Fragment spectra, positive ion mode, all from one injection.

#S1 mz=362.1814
	81.069 / 15% [C6H9+]
	85.028 / 21% [C4H5O2+]
	91.056 / 9%
	93.070 / 12% [C7H9+]
	107.085 / 10% [C8H11+]
	113.023 / 22% [C5H5O3+]
	121.100 / 20%
	123.080 / 8% [C8H11O+]
	123.116 / 100% [C9H15+]
	131.033 / 12%
	141.018 / 44% [C6H5O4+]
	145.102 / 10% [C11H13+]
	151.111 / 11% [C10H15O+]
	159.030 / 14% [C9H5NO2+•]
	159.116 / 7% [C12H15+]
	167.105 / 11% [C10H15O2+]
	169.122 / 23% [C10H17O2+]
	225.164 / 7%
Assignment: C16H28NO8+; most likely C16H24O8 as [M+NH4]+. No structure assigned. Observed at 252 s.

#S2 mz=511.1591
	98.022 / 10%
	107.050 / 5% [C7H7O+]
	123.043 / 6% [C7H7O2+]
	149.059 / 7% [C9H9O2+]
	165.091 / 13% [C10H13O2+]
	170.060 / 84% [C11H8NO+]
	171.064 / 12%
	192.041 / 38% [C11H7NNaO+]
	193.044 / 5%
	247.102 / 5%
	265.105 / 17%
	267.074 / 100% [C13H12N2NaO3+]
	267.120 / 36%
	267.158 / 8%
	268.078 / 15%
	268.120 / 6%
	269.137 / 40%
	271.151 / 16%
Assignment: C26H24N4NaO6+; most likely C13H12N2O3 as [2M+Na]+. No structure assigned. Likely class: Carboxylic acids and derivatives. This ion alone may not settle the call. Observed at 206 s.

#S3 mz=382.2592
	85.028 / 100% [C4H5O2+]
	105.070 / 23% [C8H9+]
	119.085 / 45% [C9H11+]
	123.080 / 25% [C8H11O+]
	133.101 / 30% [C10H13+]
	143.087 / 23%
	144.102 / 36% [C7H14NO2+]
	145.099 / 21%
	147.118 / 20%
	159.117 / 24% [C12H15+]
	161.133 / 79% [C12H17+]
	171.118 / 34%
	179.142 / 33% [C12H19O+]
	185.131 / 35% [C14H17+]
	189.128 / 49% [C13H17O+]
	203.072 / 28%
	207.139 / 68%
	382.259 / 90% [precursor]
Assignment: Lipid: CAR 14:3;O (C21H35NO5, [M+H]+). Observed at 253 s.

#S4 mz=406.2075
	93.069 / 23% [C7H9+]
	111.044 / 30% [C6H7O2+]
	121.064 / 14% [C8H9O+]
	125.060 / 13% [C7H9O2+]
	131.086 / 12% [C10H11+]
	133.101 / 21% [C10H13+]
	135.080 / 11% [C9H11O+]
	135.116 / 62% [C10H15+]
	141.019 / 13% [C6H5O4+]
	149.132 / 26% [C11H17+]
	151.112 / 12% [C10H15O+]
	159.118 / 15%
	167.142 / 34% [C11H19O+]
	177.127 / 38% [C12H17O+]
	195.138 / 100% [C12H19O2+]
	196.140 / 15%
	403.302 / 36%
	404.306 / 12%
Assignment: C18H32NO9+; most likely C18H28O9 as [M+NH4]+. No structure assigned. Observed at 245 s.

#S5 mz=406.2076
	79.054 / 6% [C6H7+]
	93.069 / 14% [C7H9+]
	107.086 / 14% [C8H11+]
	113.023 / 10% [C5H5O3+]
	125.060 / 13% [C7H9O2+]
	133.101 / 18% [C10H13+]
	135.117 / 100% [C10H15+]
	136.119 / 10%
	139.075 / 13% [C8H11O2+]
	141.018 / 19% [C6H5O4+]
	149.132 / 50% [C11H17+]
	150.136 / 7%
	151.111 / 7%
	153.127 / 7% [C10H17O+]
	159.118 / 8%
	167.144 / 7%
	177.128 / 26% [C12H17O+]
	195.137 / 43% [C12H19O2+]
Assignment: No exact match. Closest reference: 2-[2-[(Z)-pent-2-enyl]-3-[3,4,5-trihydroxy-6-(hydroxymethyl)oxan-2-yl]oxycyclopentyl]acetic acid, CCC=CCC1C(CC(=O)O)CCC1OC1OC(CO)C(O)C(O)C1O ([M+NH4]+ 392.2279), shifted by +13.9793 (+O -H2). Ion C18H32NO9+, neutral C18H28O9. Most simply CH2 oxidized to a carbonyl, position undetermined. The formula is firmer than the structure. Observed at 219 s.

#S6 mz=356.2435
	81.069 / 16% [C6H9+]
	85.028 / 100% [C4H5O2+]
	131.085 / 12% [C10H11+]
	133.101 / 14% [C10H13+]
	135.080 / 14% [C9H11O+]
	135.117 / 19% [C10H15+]
	141.016 / 12%
	144.102 / 26% [C7H14NO2+]
	145.061 / 12%
	149.132 / 37% [C11H17+]
	153.128 / 44% [C10H17O+]
	159.116 / 14% [C12H15+]
	163.077 / 16%
	177.126 / 13%
	195.139 / 14%
	203.070 / 17%
	276.160 / 25% [C16H22NO3+ (C3H12O2 lost)]
	356.243 / 53% [precursor]
Assignment: [M+H]+ of CAR 12:2;O, C19H33NO5 (rule-based lipid annotation). The places of the oxygens and of any double bond are not determined. Observed at 236 s.

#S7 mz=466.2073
	86.097 / 2%
	137.059 / 17% [C8H9O2+]
	141.018 / 2%
	154.122 / 4%
	290.175 / 100% [C17H24NO3+]
	291.178 / 19%
	292.182 / 2%
Assignment: C23H32NO9+; most likely C23H31NO9 as [M+H]+. No structure assigned. Likely class: Organooxygen compounds. Observed at 229 s.
Chance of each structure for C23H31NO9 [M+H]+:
COc1cc(CCC=CC(=O)N2CCCCC2)ccc1OC1OC(C(=O)O)C(O)C(O)C1O (in silico): 19%
none of these: 81%

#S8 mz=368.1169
	112.076 / 3%
	115.052 / 3%
	137.059 / 27% [C8H9O2+]
	143.049 / 6% [C10H7O+]
	144.055 / 2%
	151.099 / 3%
	152.106 / 5% [C9H14NO+]
	160.052 / 4%
	161.058 / 4%
	171.043 / 7% [C11H7O2+]
	175.076 / 7% [C11H11O2+]
	188.048 / 2%
	203.070 / 100% [C12H11O3+]
	204.073 / 11%
	288.159 / 25% [C17H22NO3+ (SO3 lost)]
	289.163 / 4%
Assignment: C17H22NO6S+; most likely C17H21NO6S as [M+H]+. No structure assigned. Observed at 242 s.
Chance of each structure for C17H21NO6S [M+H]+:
COc1cc(C=CC=CC(=O)N2CCCCC2)ccc1OS(=O)(=O)O (in silico): 21%
none of these: 79%

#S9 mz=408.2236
	95.086 / 30%
	119.085 / 29% [C9H11+]
	135.081 / 13% [C9H11O+]
	135.116 / 40% [C10H15+]
	137.132 / 93% [C10H17+]
	138.135 / 14%
	141.017 / 35% [C6H5O4+]
	144.021 / 17%
	146.018 / 12%
	153.129 / 22%
	161.132 / 100% [C12H17+]
	162.136 / 13%
	179.142 / 77% [C12H19O+]
	180.146 / 13%
	187.148 / 12% [C14H19+]
	195.139 / 15%
	197.153 / 17% [C12H21O2+]
	231.138 / 15% [C15H19O2+]
Assignment: C18H34NO9+; most likely C18H30O9 as [M+NH4]+. No structure assigned. Observed at 257 s.

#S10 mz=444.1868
	109.065 / 4% [C7H9O+]
	113.023 / 6% [C5H5O3+]
	137.059 / 84% [C8H9O2+]
	138.063 / 7%
	141.018 / 16% [C6H5O4+]
	159.030 / 3%
	161.059 / 5% [C10H9O2+]
	163.076 / 4% [C10H11O2+]
	165.054 / 5% [C9H9O3+]
	189.091 / 16% [C12H13O2+]
	191.106 / 6% [C12H15O2+]
	207.101 / 10% [C12H15O3+]
	215.107 / 18% [C14H15O2+]
	216.108 / 3%
	233.117 / 100% [C14H17O3+]
	234.120 / 18%
	249.112 / 5% [C14H17O4+]
	251.127 / 17% [C14H19O4+]
Assignment: C20H30NO10+; most likely C20H26O10 as [M+NH4]+. No structure assigned. Likely class: Organooxygen compounds. Observed at 212 s.
Chance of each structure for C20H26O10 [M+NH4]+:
delta-CEHC glucuronide, Cc1cc(OC2OC(C(=O)O)C(O)C(O)C2O)cc2c1OC(C)(CCC(=O)O)CC2: 13%
none of these: 87%

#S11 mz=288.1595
	81.070 / 6% [C6H9+]
	112.076 / 5% [C6H10NO+]
	115.054 / 14% [C9H7+]
	122.028 / 5%
	123.117 / 11% [C9H15+]
	137.059 / 52% [C8H9O2+]
	143.049 / 23% [C10H7O+]
	147.079 / 9%
	151.099 / 6%
	160.050 / 13%
	161.057 / 8%
	171.044 / 13% [C11H7O2+]
	175.075 / 14% [C11H11O2+]
	188.047 / 10% [C11H8O3+•]
	203.070 / 100% [C12H11O3+ (C5H11N lost)]
	204.073 / 10%
	244.136 / 5%
	288.159 / 10% [precursor]
Assignment: The ion is C17H22NO3+. Likely class: Phenols. Observed at 248 s.

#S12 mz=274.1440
	86.097 / 3%
	91.054 / 3%
	105.070 / 4% [C8H9+]
	112.075 / 5% [C6H10NO+]
	115.054 / 13% [C9H7+]
	119.051 / 3%
	123.044 / 23% [C7H7O2+]
	133.064 / 15% [C9H9O+]
	143.049 / 19% [C10H7O+]
	147.044 / 23% [C9H7O2+]
	151.099 / 8%
	152.107 / 11% [C9H14NO+]
	161.060 / 27% [C10H9O2+]
	162.064 / 3%
	171.044 / 18% [C11H7O2+]
	189.055 / 100% [C11H9O3+ (C5H11N lost)]
	190.058 / 9%
	274.144 / 16% [precursor]
Assignment: The ion is C16H20NO3+. Observed at 242 s.

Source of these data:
Organism or sample type: Homo sapiens
MS platform: maXis
Treatment: before probiotic supplement
Material: urine
Method: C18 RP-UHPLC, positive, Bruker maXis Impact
Clinical group: pregnant
Study: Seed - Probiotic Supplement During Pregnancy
